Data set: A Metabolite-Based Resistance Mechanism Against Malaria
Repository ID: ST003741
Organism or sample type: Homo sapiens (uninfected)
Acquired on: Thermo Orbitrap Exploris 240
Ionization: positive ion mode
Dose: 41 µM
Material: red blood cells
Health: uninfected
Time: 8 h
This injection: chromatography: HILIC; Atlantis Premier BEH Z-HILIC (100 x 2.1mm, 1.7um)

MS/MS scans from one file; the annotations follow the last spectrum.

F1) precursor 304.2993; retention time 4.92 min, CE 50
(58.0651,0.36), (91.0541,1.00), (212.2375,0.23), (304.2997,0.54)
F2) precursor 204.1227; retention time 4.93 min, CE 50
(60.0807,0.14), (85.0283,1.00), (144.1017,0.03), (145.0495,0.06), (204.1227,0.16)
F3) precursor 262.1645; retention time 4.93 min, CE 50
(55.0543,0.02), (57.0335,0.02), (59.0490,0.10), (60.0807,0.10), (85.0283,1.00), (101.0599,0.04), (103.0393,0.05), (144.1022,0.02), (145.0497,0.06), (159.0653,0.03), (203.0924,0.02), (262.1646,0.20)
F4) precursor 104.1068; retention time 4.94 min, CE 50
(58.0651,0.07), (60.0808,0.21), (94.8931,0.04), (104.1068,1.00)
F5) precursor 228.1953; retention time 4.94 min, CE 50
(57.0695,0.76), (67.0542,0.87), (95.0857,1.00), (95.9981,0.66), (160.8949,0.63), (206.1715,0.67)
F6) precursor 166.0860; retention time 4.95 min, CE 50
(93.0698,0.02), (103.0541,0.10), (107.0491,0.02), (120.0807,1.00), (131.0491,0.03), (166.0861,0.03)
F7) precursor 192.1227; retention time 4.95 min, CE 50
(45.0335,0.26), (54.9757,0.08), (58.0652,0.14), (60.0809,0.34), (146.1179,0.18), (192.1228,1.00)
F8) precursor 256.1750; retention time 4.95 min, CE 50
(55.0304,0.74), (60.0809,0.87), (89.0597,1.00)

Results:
F1 (304.2993): Benzododecinium, CCCCCCCCCCCC[N+](C)(C)Cc1ccccc1 or a close isomer (C21H38N, [M]+). Class: Benzene and substituted derivatives.
Peak assignments: 58.0651 C3H8N+; 91.0541 C7H7+; 212.2375 C14H30N+ (loss of C7H8); 304.2997 precursor
Chance of each structure for C21H38N [M]+: 0.97 Benzododecinium, CCCCCCCCCCCC[N+](C)(C)Cc1ccccc1; 0.03 other
F2 (204.1227): The ion is C9H18NO4+. Class: Carboxylic acids and derivatives. Confidence 1.00.
Peak assignments: 60.0807 C3H10N+ (loss of C6H8O4); 85.0283 C4H5O2+ (loss of C5H13NO2); 145.0495 C6H9O4+ (loss of C3H9N); 204.1227 precursor
F3 (262.1645): Level 3: CAR 5:0;O | C12H23NO5 | [M+H]+.
Peak assignments: 59.0490 C3H7O+; 60.0807 C3H10N+; 85.0283 C4H5O2+ (loss of C8H19NO3); 103.0393 C4H7O3+ (loss of C8H17NO2); 145.0497 C6H9O4+ (loss of C6H15NO); 262.1646 precursor
F4 (104.1068): The ion is C5H14NO+.
Peak assignments: 58.0651 C3H8N+ (loss of C2H6O); 60.0808 C3H10N+ (loss of C2H4O); 104.1068 precursor
F5 (228.1953): The ion is C13H26NO2+.
Peak assignments: 57.0695 C4H9+ (loss of C9H17NO2); 67.0542 C5H7+ (loss of C8H19NO2); 95.0857 C7H11+ (loss of C6H15NO2)
Chance of each structure for C13H22O2 [M+NH4]+: 0.18 Bornyl propanoate, CCC(=O)OC1CC2CCC1(C)C2(C)C; 0.82 other
F6 (166.0860): [M+H]+ of Phenylalanine (C9H11NO2); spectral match. NC(Cc1ccccc1)C(=O)O. Compound class: Carboxylic acids and derivatives.
Peak assignments: 93.0698 C7H9+ (loss of C2H3NO2); 103.0541 C8H7+ (loss of CH5NO2); 107.0491 C7H7O+ (loss of C2H5NO); 120.0807 C8H10N+ (loss of CH2O2); 131.0491 C9H7O+ (loss of H2O + NH3); 166.0861 precursor
F7 (192.1227): The ion is C8H18NO4+.
Peak assignments: 45.0335 C2H5O+ (loss of C6H13NO3); 58.0652 C3H8N+ (loss of C5H10O4); 60.0809 C3H10N+ (loss of C5H8O4); 146.1179 C7H16NO2+ (loss of CH2O2); 192.1228 precursor
F8 (256.1750): The ion is C10H26NO6+. Another ion of the same compound would help confirm this. Confidence 0.95.
Peak assignments: 89.0597 C4H9O2+ (loss of C6H17NO4)
